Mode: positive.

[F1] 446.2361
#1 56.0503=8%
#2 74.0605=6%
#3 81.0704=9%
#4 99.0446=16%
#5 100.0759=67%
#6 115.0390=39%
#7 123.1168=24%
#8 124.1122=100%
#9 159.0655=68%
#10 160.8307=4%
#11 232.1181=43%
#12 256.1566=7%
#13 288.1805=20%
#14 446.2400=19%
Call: Composition C21H36NO9+; not identified further. Observed at 11.3 min.
Fragment ions: 446.2400 C21H36NO9+ (precursor) | 288.1805 C14H26NO5+ (C7H10O4 lost) | 232.1181 C10H18NO5+ | 159.0655 C7H11O4+ | 124.1122 C8H14N+ | 123.1168 C9H15+ | 115.0390 C5H7O3+ | 100.0759 C5H10NO+ | 99.0446 C5H7O2+ | 81.0704 C6H9+ | 74.0605 C3H8NO+ | 56.0503 C3H6N+

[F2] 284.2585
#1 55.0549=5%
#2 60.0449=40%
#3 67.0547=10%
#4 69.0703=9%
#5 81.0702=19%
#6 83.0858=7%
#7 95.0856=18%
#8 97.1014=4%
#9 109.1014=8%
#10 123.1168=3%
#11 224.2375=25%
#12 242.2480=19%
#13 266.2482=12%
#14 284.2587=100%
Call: Composition C17H34NO2+; not identified further. Observed at 11.3 min.
Fragment ions: 284.2587 C17H34NO2+ (precursor) | 266.2482 C17H32NO+ (H2O lost) | 242.2480 C15H32NO+ (C2H2O lost) | 224.2375 C15H30N+ (C2H4O2 lost) | 123.1168 C9H15+ (C8H19NO2 lost) | 109.1014 C8H13+ (C9H21NO2 lost) | 97.1014 C7H13+ (C10H21NO2 lost) | 95.0856 C7H11+ (C10H23NO2 lost) | 83.0858 C6H11+ | 81.0702 C6H9+ | 69.0703 C5H9+ | 67.0547 C5H7+ | 60.0449 C2H6NO+ | 55.0549 C4H7+

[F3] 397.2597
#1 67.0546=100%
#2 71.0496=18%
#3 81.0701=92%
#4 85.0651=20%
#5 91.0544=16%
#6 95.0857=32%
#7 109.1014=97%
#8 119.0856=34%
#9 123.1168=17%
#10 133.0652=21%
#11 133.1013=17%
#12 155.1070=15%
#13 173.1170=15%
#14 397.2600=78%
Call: Ion formula probably C22H37O6+. Observed at 11.3 min.
Fragment ions: 397.2600 C22H37O6+ (precursor) | 173.1170 C9H17O3+ | 155.1070 C9H15O2+ | 133.1013 C10H13+ | 133.0652 C9H9O+ | 123.1168 C9H15+ | 119.0856 C9H11+ | 109.1014 C8H13+ | 95.0857 C7H11+ | 91.0544 C7H7+ | 85.0651 C5H9O+ | 81.0701 C6H9+ | 71.0496 C4H7O+ | 67.0546 C5H7+

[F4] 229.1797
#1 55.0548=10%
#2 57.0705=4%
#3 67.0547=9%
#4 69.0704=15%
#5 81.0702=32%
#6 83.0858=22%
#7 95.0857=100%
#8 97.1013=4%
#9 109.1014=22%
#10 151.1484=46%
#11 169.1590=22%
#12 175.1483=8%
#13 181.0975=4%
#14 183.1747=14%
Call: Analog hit: FA 12:1;O | [M+H]+ | delta +14.0157 | +CH2. 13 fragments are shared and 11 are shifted. Likely C13H24O3, observed as [M+H]+. Probably one more CH2 (methylated form or homolog); the site is not known. The scaffold is a hypothesis. Observed at 11.3 min.
Fragment ions: 175.1483 C13H19+ (3 H2O lost) | 169.1590 C11H21O+ (C2H4O2 lost) | 151.1484 C11H19+ (C2H6O3 lost) | 109.1014 C8H13+ (C5H12O3 lost) | 97.1013 C7H13+ (C6H12O3 lost) | 95.0857 C7H11+ (C6H14O3 lost) | 83.0858 C6H11+ (C7H14O3 lost) | 81.0702 C6H9+ (C7H16O3 lost) | 69.0704 C5H9+ (C8H16O3 lost) | 67.0547 C5H7+ (C8H18O3 lost) | 57.0705 C4H9+ (C9H16O3 lost) | 55.0548 C4H7+ (C9H18O3 lost)

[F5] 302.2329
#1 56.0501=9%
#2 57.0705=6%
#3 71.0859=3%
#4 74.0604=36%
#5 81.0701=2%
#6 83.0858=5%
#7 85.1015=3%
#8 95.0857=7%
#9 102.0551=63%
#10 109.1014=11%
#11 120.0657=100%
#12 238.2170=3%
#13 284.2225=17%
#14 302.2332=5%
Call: Likely formula C16H31NO4 ([M+H]+, ion C16H32NO4+). Observed at 11.3 min.
Fragment ions: 302.2332 C16H32NO4+ (precursor) | 284.2225 C16H30NO3+ (H2O lost) | 120.0657 C4H10NO3+ (C12H22O lost) | 109.1014 C8H13+ (C8H19NO4 lost) | 102.0551 C4H8NO2+ | 95.0857 C7H11+ | 83.0858 C6H11+ | 74.0604 C3H8NO+ | 57.0705 C4H9+ | 56.0501 C3H6N+
Chance of each structure for C16H31NO4 [M+H]+: Thr-C12:0, CCCCCCCCCCCC(=O)NC(C(=O)O)C(C)O 0.21 | something else 0.79

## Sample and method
Source: Bacteroides thetaiotaomicron
Instrument: Q Exactive
Study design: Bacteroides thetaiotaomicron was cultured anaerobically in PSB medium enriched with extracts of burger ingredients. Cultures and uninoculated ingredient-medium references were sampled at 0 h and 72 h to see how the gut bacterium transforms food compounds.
Extract: C18 SPE, methanol-water (1:1)
Medium: PSB
Treatment: Fries extract
Time: 72 h
Method: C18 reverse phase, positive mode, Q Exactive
Strain: VPI-5482
Data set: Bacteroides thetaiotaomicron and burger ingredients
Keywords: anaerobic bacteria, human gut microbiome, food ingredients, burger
